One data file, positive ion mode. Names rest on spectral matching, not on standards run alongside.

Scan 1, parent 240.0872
55.0546 2
59.0494 3
83.0492 4 [C5H7O+]
94.0288 3
101.0599 20 [C5H9O2+]
112.0395 31 [C5H6NO2+]
140.0345 100 [C6H6NO3+]
141.0381 6
240.0860 15 [C11H14NO5+ (precursor)]
Assignment: Likely formula C11H13NO5 ([M+H]+, ion C11H14NO5+). Likely class: Pyridines and derivatives. It comes off at 13.1 min. Collision energy 53.

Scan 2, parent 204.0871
61.0399 43
69.0337 47 [C4H5O+]
70.0653 68 [C4H8N+]
84.0445 87 [C4H6NO+]
86.0602 78 [C4H8NO+]
87.0442 57 [C4H7O2+]
96.0445 96 [C5H6NO+]
97.0286 66 [C5H5O2+]
126.0552 45 [C6H8NO2+ (loss of C2H6O3)]
130.0502 44 [C5H8NO3+ (loss of C3H6O2)]
138.0552 68 [C7H8NO2+ (loss of CH6O3)]
139.0502 54
140.0708 45 [C7H10NO2+ (loss of CH2O2 + H2O)]
144.0659 97 [C6H10NO3+ (loss of C2H4O2)]
146.0815 53 [C6H12NO3+ (loss of C2H2O2)]
158.0815 91 [C7H12NO3+ (loss of CH2O2)]
187.0717 45
204.0870 100 [C8H14NO5+ (precursor)]
Assignment: Ion formula C8H14NO5+; adduct and structure open. It comes off at 13.1 min. Collision energy 53.

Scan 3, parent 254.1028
67.0544 7 [C5H7+]
70.0653 12 [C4H8N+]
81.0337 15 [C5H5O+]
84.0809 46 [C5H10N+]
87.0442 12 [C4H7O2+]
96.0446 5 [C5H6NO+]
108.0445 4 [C6H6NO+]
112.0395 17 [C5H6NO2+]
124.0395 38 [C6H6NO2+]
124.0759 8 [C7H10NO+]
126.0552 16 [C6H8NO2+]
130.0866 12 [C6H12NO2+]
140.0345 4 [C6H6NO3+]
146.0609 3 [C9H8NO+]
168.0656 7 [C8H10NO3+ (loss of C4H6O2)]
169.0977 3
197.0563 21
254.1022 100 [C12H16NO5+ (precursor)]
Assignment: Ion formula C12H16NO5+; adduct and structure open. It comes off at 13.3 min. Collision energy 53.

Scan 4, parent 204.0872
61.0399 18
70.0653 100 [C4H8N+]
84.0445 43 [C4H6NO+]
84.0809 25 [C5H10N+]
86.0602 23 [C4H8NO+]
96.0445 50 [C5H6NO+]
97.0286 30 [C5H5O2+]
98.0602 16 [C5H8NO+]
114.0551 30 [C5H8NO2+ (loss of C3H6O3)]
126.0552 22 [C6H8NO2+ (loss of C2H6O3)]
130.0501 27 [C5H8NO3+ (loss of C3H6O2)]
138.0552 32 [C7H8NO2+ (loss of CH6O3)]
139.0503 33
140.0709 18 [C7H10NO2+ (loss of CH2O2 + H2O)]
144.0658 45 [C6H10NO3+ (loss of C2H4O2)]
158.0815 52 [C7H12NO3+ (loss of CH2O2)]
187.0716 23
204.0870 73 [C8H14NO5+ (precursor)]
Assignment: Ion formula C8H14NO5+; adduct and structure open. It comes off at 13.1 min. Collision energy 53.

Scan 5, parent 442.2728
70.0653 21 [C4H8N+]
72.0809 61 [C4H10N+]
79.0543 4 [C6H7+]
84.0809 21 [C5H10N+]
95.0493 6 [C6H7O+]
107.0493 100 [C7H7O+]
108.0524 6
116.0706 4 [C5H10NO2+]
149.0601 6 [C9H9O2+]
205.1340 14 [C12H17N2O+]
206.1181 86 [C12H16NO2+]
207.1215 11
220.1335 7 [C13H18NO2+]
276.2077 6 [C16H26N3O+]
277.1899 7
294.2180 5 [C16H28N3O2+]
425.2450 7 [C25H33N2O4+ (loss of NH3)]
442.2708 99 [C25H36N3O4+ (precursor)]
Assignment: Likely formula C25H35N3O4 ([M+H]+, ion C25H36N3O4+). Likely class: Phenols. It comes off at 13.1 min. Collision energy 53.
Structure candidates for C25H35N3O4 [M+H]+, most likely first: NCCCCN(CCCNC(=O)CCc1ccc(O)cc1)C(=O)CCc1ccc(O)cc1 (in silico), p=0.17 | O=C(CCc1ccc(O)cc1)NCCCCNCCCNC(=O)CCc1ccc(O)cc1 (in silico), p=0.03 | not listed, p=0.80

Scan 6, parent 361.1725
68.0496 6 [C4H6N+]
69.0337 7 [C4H5O+]
70.0653 60 [C4H8N+]
71.0493 5 [C4H7O+]
72.0810 8 [C4H10N+]
84.0446 5 [C4H6NO+]
84.0809 31 [C5H10N+]
86.0966 7 [C5H12N+]
98.0602 5 [C5H8NO+]
116.0708 15 [C5H10NO2+]
130.0654 11 [C9H8N+]
130.0864 7 [C6H12NO2+]
158.0815 6 [C7H12NO3+]
204.0986 6 [C7H14N3O4+]
256.1297 15 [C11H18N3O4+]
319.1619 6 [C12H23N4O6+ (loss of C2H2O)]
343.1598 7
361.1719 100 [C14H25N4O7+ (precursor)]
Assignment: Likely formula C14H24N4O7 ([M+H]+, ion C14H25N4O7+). It comes off at 13.0 min. Collision energy 53.
Structure candidates for C14H24N4O7 [M+H]+, most likely first: CC(=O)NC(CCCN=C1NC(=O)C(CC(O)C(O)CO)N1)C(=O)O (in silico), p=0.20 | not listed, p=0.80

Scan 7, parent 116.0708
53.0389 2
69.0337 3
70.0653 100 [C4H8N+ (loss of CH2O2)]
71.0686 5
81.0336 3
98.0602 16 [C5H8NO+ (loss of H2O)]
99.0443 4
116.0708 32 [C5H10NO2+ (precursor)]
Assignment: Ion formula C5H10NO2+; adduct and structure open. Likely class: Carboxylic acids and derivatives. May be an in-source fragment. It comes off at 13.2 min. Collision energy 53.

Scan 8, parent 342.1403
69.0337 27 [C4H5O+]
70.0653 100
81.0337 33 [C5H5O+]
84.0810 83
85.0286 30 [C4H5O2+]
97.0286 33 [C5H5O2+]
100.1122 36
110.0716 23
111.0443 25 [C6H7O2+]
116.0708 21
127.0392 66 [C6H7O3+]
130.0865 19
145.0499 33 [C6H9O4+]
210.0880 58
228.0988 19 [C11H16O5+•]
271.0819 26 [C12H15O7+ (loss of H9NO3)]
277.2299 22
289.0923 45 [C12H17O8+ (loss of 2 H2O + NH3)]
Assignment: Ion formula C12H24NO10+; adduct and structure open. It comes off at 13.2 min. Collision energy 53.

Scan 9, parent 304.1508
68.0497 8 [C4H6N+]
70.0653 18 [C4H8N+]
84.0809 100 [C5H10N+]
107.0606 12 [C6H7N2+]
130.0865 18 [C6H12NO2+]
147.1132 27 [C6H15N2O2+]
149.0713 9 [C8H9N2O+]
186.0767 16 [C8H12NO4+]
191.0821 14 [C10H11N2O2+]
199.1079 8 [C9H15N2O3+]
202.0717 12 [C8H12NO5+]
209.0926 11 [C10H13N2O3+ (loss of C2H9NO3)]
227.1030 34 [C10H15N2O4+ (loss of C2H7NO2)]
241.1183 8 [C11H17N2O4+ (loss of CH5NO2)]
269.1136 18 [C12H17N2O5+ (loss of H2O + NH3)]
286.1405 9 [C12H20N3O5+ (loss of H2O)]
287.1240 36 [C12H19N2O6+ (loss of NH3)]
304.1495 30 [C12H22N3O6+ (precursor)]
Assignment: Ion formula C12H22N3O6+; adduct and structure open. It comes off at 13.2 min. Collision energy 53.

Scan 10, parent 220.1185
60.0447 9 [C2H6NO+]
69.0337 18 [C4H5O+]
70.0653 17 [C4H8N+]
81.0336 42 [C5H5O+]
84.0809 13 [C5H10N+]
86.0602 11 [C4H8NO+]
87.0442 39 [C4H7O2+]
98.0602 43 [C5H8NO+]
116.0708 13 [C5H10NO2+]
128.0708 26 [C6H10NO2+ (loss of C3H8O3)]
146.0814 85 [C6H12NO3+ (loss of C3H6O2)]
155.0343 11
174.1131 14 [C8H16NO3+ (loss of CH2O2)]
184.0974 10 [C9H14NO3+ (loss of 2 H2O)]
185.0450 27
202.1080 100 [C9H16NO4+ (loss of H2O)]
203.1115 11
220.1183 74 [C9H18NO5+ (precursor)]
Assignment: Likely formula C9H17NO5 ([M+H]+, ion C9H18NO5+). It comes off at 13.0 min. Collision energy 53.
Structure candidates for C9H17NO5 [M+H]+, most likely first: O=C(O)CCCN1CC(O)C(O)C1CO, p=0.16 | Hyacinthacine c4, CC1C(O)C(O)C2C(O)C(O)C(CO)N12, p=0.10 | OCC1C(O)CN2C(CO)C(O)C(O)C12, p=0.04 | not listed, p=0.70

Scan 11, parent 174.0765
70.0653 28 [C4H8N+]
82.0653 27 [C5H8N+ (loss of C2H4O4)]
84.0809 3
112.0759 26 [C6H10NO+ (loss of CH2O3)]
114.0551 5 [C5H8NO2+ (loss of C2H4O2)]
114.0664 20
116.0709 6 [C5H10NO2+ (loss of C2H2O2)]
128.0709 100 [C6H10NO2+ (loss of CH2O2)]
129.0743 8
129.1024 2
174.0763 21 [C7H12NO4+ (precursor)]
Assignment: Likely formula C7H11NO4 ([M+H]+, ion C7H12NO4+). Likely class: Carboxylic acids and derivatives. It comes off at 13.0 min. Collision energy 53.

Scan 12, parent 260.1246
56.0497 4 [C3H6N+]
68.0497 9 [C4H6N+]
70.0653 19 [C4H8N+]
80.0497 3 [C5H6N+]
81.0336 3 [C5H5O+]
83.0493 5 [C5H7O+]
84.0445 4 [C4H6NO+]
84.0809 69 [C5H10N+]
85.0841 5
86.0602 3 [C4H8NO+]
90.0551 5 [C3H8NO2+]
114.0665 7 [C4H8N3O+]
132.0770 21 [C4H10N3O2+]
195.1132 5
213.1239 23
214.1197 7 [C9H16N3O3+ (loss of CH2O2)]
242.1390 5
260.1251 100 [C10H18N3O5+ (precursor)]
Assignment: Best formula C10H17N3O5 as [M+H]+; not identified further. It comes off at 13.2 min. Collision energy 53.

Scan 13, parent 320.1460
68.0497 5 [C4H6N+]
69.0336 5 [C4H5O+]
70.0653 30 [C4H8N+]
71.0493 6 [C4H7O+]
84.0446 3 [C4H6NO+]
84.0809 8 [C5H10N+]
98.0602 4 [C5H8NO+]
99.0442 3 [C5H7O2+]
115.0868 6 [C5H11N2O+]
116.0708 4 [C5H10NO2+]
117.0548 5 [C5H9O3+]
126.0552 4 [C6H8NO2+]
158.0928 6 [C6H12N3O2+]
159.0768 3 [C6H11N2O3+]
180.0874 3 [C6H14NO5+]
274.1407 3 [C11H20N3O5+ (loss of CH2O2)]
302.1344 5 [C12H20N3O6+ (loss of H2O)]
320.1452 100 [C12H22N3O7+ (precursor)]
Assignment: Tentative composition C12H22N3O7+. It comes off at 13.1 min. Collision energy 53.

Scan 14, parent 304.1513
70.0653 15 [C4H8N+]
84.0809 100 [C5H10N+]
88.0394 8 [C3H6NO2+]
107.0606 11 [C6H7N2+]
130.0865 17 [C6H12NO2+]
137.0711 8 [C7H9N2O+]
147.1131 24 [C6H15N2O2+]
185.0926 9 [C8H13N2O3+]
186.0766 13 [C8H12NO4+]
191.0819 13 [C10H11N2O2+]
202.0716 12 [C8H12NO5+]
209.0924 9 [C10H13N2O3+ (loss of C2H9NO3)]
227.1030 31 [C10H15N2O4+ (loss of C2H7NO2)]
241.1183 9 [C11H17N2O4+ (loss of CH5NO2)]
269.1135 14 [C12H17N2O5+ (loss of H2O + NH3)]
286.1404 9 [C12H20N3O5+ (loss of H2O)]
287.1237 32 [C12H19N2O6+ (loss of NH3)]
304.1520 28 [C12H22N3O6+ (precursor)]
Assignment: Ion formula C12H22N3O6+; adduct and structure open. It comes off at 13.2 min. Collision energy 53.

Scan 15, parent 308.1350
68.0497 9 [C4H6N+]
69.0337 10 [C4H5O+]
70.0653 21 [C4H8N+]
80.0496 11 [C5H6N+]
81.0337 42 [C5H5O+]
84.0445 9 [C4H6NO+]
84.0809 50 [C5H10N+]
128.0709 9 [C6H10NO2+]
130.0866 12 [C6H12NO2+]
144.0658 25 [C6H10NO3+]
146.0814 9 [C6H12NO3+]
158.0815 11 [C7H12NO3+]
242.1026 11 [C11H16NO5+ (loss of CH6O3)]
272.1133 20 [C12H18NO6+ (loss of 2 H2O)]
289.1404 9
290.1238 100 [C12H20NO7+ (loss of H2O)]
291.1267 14
308.1338 73 [C12H22NO8+ (precursor)]
Assignment: Likely formula C12H21NO8 ([M+H]+, ion C12H22NO8+). It comes off at 13.0 min. Collision energy 53.

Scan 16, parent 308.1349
60.0447 24 [C2H6NO+]
65.0388 21 [C5H5+]
67.0545 17 [C5H7+]
68.0497 22 [C4H6N+]
70.0653 34 [C4H8N+]
80.0496 20 [C5H6N+]
81.0337 20 [C5H5O+]
84.0446 19 [C4H6NO+]
84.0809 87 [C5H10N+]
112.0395 16 [C5H6NO2+]
121.0286 58 [C7H5O2+]
130.0866 27 [C6H12NO2+]
167.0343 40 [C8H7O4+]
179.0347 17 [C9H7O4+]
197.0452 30 [C9H9O5+]
232.0819 14 [C9H14NO6+ (loss of C3H8O2)]
274.0927 100 [C11H16NO7+ (loss of CH6O)]
292.1029 26 [C11H18NO8+ (loss of CH4)]
Assignment: Ion formula C12H22NO8+; adduct and structure open. It comes off at 13.3 min. Collision energy 53.

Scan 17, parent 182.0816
65.0388 6 [C5H5+]
91.0544 56 [C7H7+ (loss of C2H5NO3)]
92.0577 4
95.0493 22 [C6H7O+ (loss of C3H5NO2)]
107.0493 8 [C7H7O+ (loss of C2H5NO2)]
119.0493 25 [C8H7O+ (loss of CH5NO2)]
121.0760 2
123.0442 38 [C7H7O2+ (loss of C2H5NO)]
124.0477 3
136.0760 100 [C8H10NO+ (loss of CH2O2)]
137.0796 10
138.1029 7
147.0443 17 [C9H7O2+ (loss of H2O + NH3)]
165.0550 44 [C9H9O3+ (loss of NH3)]
166.0584 5
182.0816 6 [C9H12NO3+ (precursor)]
Assignment: C9H11NO3, seen as [M+H]+. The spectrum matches Tyrosine, c1(O)ccc(CC(N)C(=O)O)cc1 (MSI level 2). Isomers are not excluded. Class: Carboxylic acids and derivatives. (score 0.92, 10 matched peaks). It comes off at 13.2 min. Collision energy 53.

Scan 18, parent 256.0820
57.0338 3
69.0338 2
70.0653 4
71.0130 2
73.0286 2
80.0497 10 [C5H6N+]
84.0809 8 [C5H10N+]
85.0286 4
96.0446 7 [C5H6NO+]
112.0396 2
115.0391 3
124.0396 100 [C6H6NO2+]
125.0431 8
126.0553 3
133.0498 6 [C5H9O4+]
Assignment: Ion formula C11H14NO6+; adduct and structure open. It comes off at 13.0 min. Collision energy 53.
Structure candidates, most likely first: ribosylnicotinic acid, O=C([O-])c1ccc[n+](C2OC(CO)C(O)C2O)c1 as [M]+, p=0.30 | O=C([O-])c1ccc[n+](C2OCC(O)C(O)C2O)c1 as [M+H]+, p=0.04 | not listed, p=0.66

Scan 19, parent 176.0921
68.0497 4
69.0337 12 [C4H5O+]
70.0653 43 [C4H8N+]
71.0686 2
72.0446 3
84.0809 9 [C5H10N+ (loss of C2H4O4)]
86.0601 5 [C4H8NO+ (loss of C3H6O3)]
87.0442 89 [C4H7O2+ (loss of C3H7NO2)]
88.0475 4
90.0551 19 [C3H8NO2+ (loss of C4H6O2)]
98.0602 100 [C5H8NO+ (loss of C2H6O3)]
99.0635 5
112.0758 43 [C6H10NO+ (loss of CH2O2 + H2O)]
113.0791 3
116.0708 98 [C5H10NO2+ (loss of C2H4O2)]
117.0742 6
140.0709 29 [C7H10NO2+ (loss of 2 H2O)]
176.0922 91 [C7H14NO4+ (precursor)]
Assignment: Ion formula C7H14NO4+; adduct and structure open. Likely class: Carboxylic acids and derivatives. It comes off at 13.3 min. Collision energy 53.

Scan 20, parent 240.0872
59.0494 4
70.0653 2
80.0497 2
83.0493 4
94.0288 3
101.0599 21 [C5H9O2+]
107.0604 2
112.0395 33 [C5H6NO2+]
134.0713 2
140.0345 100 [C6H6NO3+]
141.0380 7
180.0775 2
240.0875 15 [C11H14NO5+ (precursor)]
Assignment: Likely formula C11H13NO5 ([M+H]+, ion C11H14NO5+). Likely class: Pyridines and derivatives. It comes off at 13.3 min. Collision energy 53.

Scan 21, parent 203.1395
68.0497 18 [C4H6N+]
70.0653 100 [C4H8N+]
84.0445 54 [C4H6NO+]
84.0809 95 [C5H10N+]
86.0602 38 [C4H8NO+]
114.0552 19 [C5H8NO2+ (loss of C4H11NO)]
126.0552 22 [C6H8NO2+ (loss of C3H11NO)]
127.0686 17
129.1025 53 [C6H13N2O+ (loss of C3H6O2)]
130.0501 30 [C5H8NO3+ (loss of C4H11N)]
130.0865 24 [C6H12NO2+ (loss of C3H7NO)]
138.0552 58
140.0709 37 [C7H10NO2+ (loss of C2H9NO)]
144.0658 25 [C6H10NO3+ (loss of C3H9N)]
158.0815 67 [C7H12NO3+ (loss of C2H7N)]
168.0659 30
186.0758 23
203.1395 27 [C9H19N2O3+ (precursor)]
Assignment: Ion formula C9H19N2O3+; adduct and structure open. Likely class: Carboxylic acids and derivatives. It comes off at 13.2 min. Collision energy 53.

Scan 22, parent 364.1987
67.0545 14 [C5H7+]
70.0653 24 [C4H8N+]
82.0653 14 [C5H8N+]
84.0809 88 [C5H10N+]
94.0652 12 [C6H8N+]
110.0715 15 [C5H8N3+]
130.0865 14 [C6H12NO2+]
146.0713 11 [C8H8N3+]
148.1124 100 [C10H14N+]
149.1162 16
156.0772 37 [C6H10N3O2+]
165.1390 12 [C10H17N2+]
209.1293 16 [C11H17N2O2+]
214.1346 15 [C13H16N3+]
260.1390 13 [C14H18N3O2+]
305.1613 38 [C15H21N4O3+ (loss of C2H5NO)]
347.1734 18
364.1935 14
Assignment: Tentative composition C17H26N5O4+. It comes off at 13.2 min. Collision energy 53.

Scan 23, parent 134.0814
70.0653 28 [C4H8N+ (loss of CH2O2 + H2O)]
74.0238 29 [C2H4NO2+ (loss of C3H8O)]
88.0392 2
88.0758 100 [C4H10NO+ (loss of CH2O2)]
89.0791 4
98.0602 4
99.0442 2
112.0395 20
116.0708 11 [C5H10NO2+ (loss of H2O)]
134.0814 13 [C5H12NO3+ (precursor)]
Assignment: Ion formula C5H12NO3+; adduct and structure open. Likely class: Carboxylic acids and derivatives. It comes off at 13.3 min. Collision energy 53.

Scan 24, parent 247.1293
70.0653 36 [C4H8N+]
72.0809 56 [C4H10N+]
84.0445 30 [C4H6NO+]
84.0809 64 [C5H10N+]
86.0965 16 [C5H12N+]
87.0442 29 [C4H7O2+]
114.0664 32
116.0707 12 [C5H10NO2+]
118.0864 15 [C5H12NO2+]
130.0865 13 [C6H12NO2+]
144.0659 14 [C6H10NO3+]
183.1133 29 [C9H15N2O2+ (loss of CH2O2 + H2O)]
184.0973 15 [C9H14NO3+ (loss of CH5NO2)]
201.1241 15 [C9H17N2O3+ (loss of CH2O2)]
212.0920 13 [C10H14NO4+ (loss of H2O + NH3)]
229.1185 22 [C10H17N2O4+ (loss of H2O)]
230.1026 100 [C10H16NO5+ (loss of NH3)]
247.1295 44 [C10H19N2O5+ (precursor)]
Assignment: Likely formula C10H18N2O5 ([M+H]+, ion C10H19N2O5+). Likely class: Carboxylic acids and derivatives. It comes off at 13.0 min. Collision energy 53.

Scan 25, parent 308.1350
69.0336 10 [C4H5O+]
70.0653 26 [C4H8N+]
80.0496 10 [C5H6N+]
81.0336 43 [C5H5O+]
84.0445 11 [C4H6NO+]
84.0809 91 [C5H10N+]
87.0442 10 [C4H7O2+]
96.0445 9 [C5H6NO+]
110.0604 10 [C6H8NO+]
130.0865 21 [C6H12NO2+]
144.0658 20 [C6H10NO3+]
158.0817 11 [C7H12NO3+]
242.1026 11 [C11H16NO5+ (loss of CH6O3)]
272.1131 20 [C12H18NO6+ (loss of 2 H2O)]
289.1401 19
290.1234 100 [C12H20NO7+ (loss of H2O)]
291.1269 15
308.1328 81 [C12H22NO8+ (precursor)]
Assignment: Likely formula C12H21NO8 ([M+H]+, ion C12H22NO8+). It comes off at 13.2 min. Collision energy 53.

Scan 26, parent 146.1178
55.0545 3
56.0498 3
58.0653 2
60.0811 29 [C3H10N+ (loss of C4H6O2)]
82.0653 11 [C5H8N+ (loss of C2H8O2)]
87.0442 53 [C4H7O2+ (loss of C3H9N)]
88.0474 2
90.0550 5 [C3H8NO2+ (loss of C4H8)]
100.0758 100 [C5H10NO+ (loss of C2H6O)]
101.0791 6
146.1179 71 [C7H16NO2+ (precursor)]
Assignment: Ion formula C7H16NO2+; adduct and structure open. It comes off at 13.2 min. Collision energy 53.

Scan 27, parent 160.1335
55.0545 7 [C4H7+]
58.0653 3 [C3H8N+]
59.0494 5 [C3H7O+]
60.0810 30 [C3H10N+]
61.0843 1
83.0493 6 [C5H7O+ (loss of C3H11NO)]
96.0810 1
101.0599 41 [C5H9O2+ (loss of C3H9N)]
102.0631 2
160.1335 100 [C8H18NO2+ (precursor)]
Assignment: Ion formula C8H18NO2+; adduct and structure open. It comes off at 13.1 min. Collision energy 53.

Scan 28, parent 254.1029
67.0545 7 [C5H7+]
70.0653 6 [C4H8N+]
84.0809 21 [C5H10N+]
87.0442 6 [C4H7O2+]
96.0445 7 [C5H6NO+]
106.0653 4 [C7H8N+]
108.0445 5 [C6H6NO+]
112.0395 32 [C5H6NO2+]
124.0395 56 [C6H6NO2+]
125.0429 4
126.0552 8 [C6H8NO2+]
130.0866 5 [C6H12NO2+]
134.0603 3 [C8H8NO+]
140.0345 6 [C6H6NO3+]
150.0554 3 [C8H8NO2+]
190.0866 4 [C11H12NO2+ (loss of CH2O2 + H2O)]
197.0563 5
254.1024 100 [C12H16NO5+ (precursor)]
Assignment: Ion formula C12H16NO5+; adduct and structure open. It comes off at 13.0 min. Collision energy 53.

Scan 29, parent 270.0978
67.0545 6 [C5H7+]
70.0653 14 [C4H8N+]
80.0496 7 [C5H6N+]
82.0653 5 [C5H8N+]
84.0809 32 [C5H10N+]
85.0650 8 [C5H9O+]
95.0605 4
96.0445 5 [C5H6NO+]
108.0446 12 [C6H6NO+]
110.0715 8
112.0395 25 [C5H6NO2+]
124.0396 21 [C6H6NO2+]
126.0553 9 [C6H8NO2+]
127.0395 4 [C6H7O3+]
140.0346 37 [C6H6NO3+]
225.1237 8
252.0862 7 [C12H14NO5+ (loss of H2O)]
270.0971 100 [C12H16NO6+ (precursor)]
Assignment: Ion formula C12H16NO6+; adduct and structure open. It comes off at 13.2 min. Collision energy 53.

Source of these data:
Species named by the depositors: Mus musculus
Instrument: Thermo Q Exactive Orbitrap
Preparation in this study: Stool homogenized in 50% acetonitrile, extracted with cold methanol containing labelled internal standards; 10 uL injected on HILIC (ZIC-pHILIC) LC-MS, Q Exactive Orbitrap, full scan with polarity switching, 85-1275 m/z; IDEOM processing.
Sample: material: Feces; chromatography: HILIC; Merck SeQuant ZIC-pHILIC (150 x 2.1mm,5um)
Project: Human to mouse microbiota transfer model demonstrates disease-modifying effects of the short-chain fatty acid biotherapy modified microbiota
